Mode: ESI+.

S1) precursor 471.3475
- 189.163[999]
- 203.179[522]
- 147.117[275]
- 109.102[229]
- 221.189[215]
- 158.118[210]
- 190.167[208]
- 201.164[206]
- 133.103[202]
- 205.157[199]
Composition C30H47O4+; not identified further. (p = 1.00). Observed at 4.6 min.
Peak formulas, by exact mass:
221.189 = C15H25O+
205.157 = C14H21O+
203.179 = C15H23+
201.164 = C15H21+
189.163 = C14H21+
147.117 = C11H15+
109.102 = C8H13+

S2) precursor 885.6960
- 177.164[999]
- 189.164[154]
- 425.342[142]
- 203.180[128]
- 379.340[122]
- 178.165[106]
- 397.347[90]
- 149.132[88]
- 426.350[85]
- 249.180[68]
Composition C58H93O6+; not identified further. (p = 0.93). Observed at 7.2 min.
Peak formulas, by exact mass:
425.342 = C29H45O2+
397.347 = C28H45O+
203.180 = C15H23+
189.164 = C14H21+
177.164 = C13H21+
149.132 = C11H17+

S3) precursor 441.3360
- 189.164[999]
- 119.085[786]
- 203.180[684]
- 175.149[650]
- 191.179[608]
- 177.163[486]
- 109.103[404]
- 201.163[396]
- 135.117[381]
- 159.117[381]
Level 3: related to the [M+H-H2O]+ ion of arjunic acid, CC1(C)CCC2(C(=O)O)CCC3(C)C(=CCC4C5(C)CC(O)C(O)C(C)(C)C5CCC43C)C2C1O, with -CH2O (-30.0106 Da). 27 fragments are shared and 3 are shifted. That gives C29H45O3+. The link is tentative. Observed at 5.6 min.
Peak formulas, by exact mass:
203.180 = C15H23+
201.163 = C15H21+
191.179 = C14H23+
189.164 = C14H21+
177.163 = C13H21+
175.149 = C13H19+
159.117 = C12H15+
135.117 = C10H15+
119.085 = C9H11+

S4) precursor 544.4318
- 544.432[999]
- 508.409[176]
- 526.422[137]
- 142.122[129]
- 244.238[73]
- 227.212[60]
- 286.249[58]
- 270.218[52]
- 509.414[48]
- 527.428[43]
Level 4: C29H57N3O6 | [M+H]+. Observed at 4.2 min.
Peak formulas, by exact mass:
544.432 = C29H58N3O6+ (precursor)
526.422 = C29H56N3O5+ (H2O lost)
508.409 = C29H54N3O4+ (2 H2O lost)
286.249 = C15H32N3O2+
270.218 = C14H28N3O2+
244.238 = C13H30N3O+
227.212 = C13H27N2O+
142.122 = C8H16NO+

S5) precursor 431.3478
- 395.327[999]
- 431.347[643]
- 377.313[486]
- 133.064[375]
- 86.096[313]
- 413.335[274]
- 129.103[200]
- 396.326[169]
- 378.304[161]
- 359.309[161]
Likely formula C23H46N2O5 ([M+H]+, ion C23H47N2O5+). (p = 0.91). Observed at 4.4 min.
Peak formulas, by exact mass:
431.347 = C23H47N2O5+ (precursor)
413.335 = C23H45N2O4+ (H2O lost)
395.327 = C23H43N2O3+ (2 H2O lost)
133.064 = C9H9O+
129.103 = C6H13N2O+
86.096 = C5H12N+

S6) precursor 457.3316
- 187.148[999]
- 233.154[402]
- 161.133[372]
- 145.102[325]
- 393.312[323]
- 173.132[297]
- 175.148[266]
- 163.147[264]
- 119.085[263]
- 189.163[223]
Level 3: related to the [M+H]+ ion of Maslinic acid, CC1(C)CCC2(C(=O)O)CCC3(C)C(=CCC4C5(C)CC(O)C(O)C(C)(C)C5CCC43C)C2C1, with -CH4 (-16.0313 Da). (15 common, 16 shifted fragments) Formula C29H44O4, [M+H]+. The scaffold is a hypothesis. Observed at 6.3 min.
Peak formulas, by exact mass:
233.154 = C15H21O2+
189.163 = C14H21+
187.148 = C14H19+
175.148 = C13H19+
173.132 = C13H17+
163.147 = C12H19+
161.133 = C12H17+
145.102 = C11H13+
119.085 = C9H11+

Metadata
Organism: Ceratotherium simum simum
MS platform: maXis
Study design: Untargeted metabolomics of fecal extracts from southern white rhinoceros sampled as numbered animals and wells.
Preparation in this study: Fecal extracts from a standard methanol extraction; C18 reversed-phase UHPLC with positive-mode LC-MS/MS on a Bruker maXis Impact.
Extract: methanol
Material: feces
Method: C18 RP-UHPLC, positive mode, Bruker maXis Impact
Title: SD Zoo - TheWilds - Maxis
Accession: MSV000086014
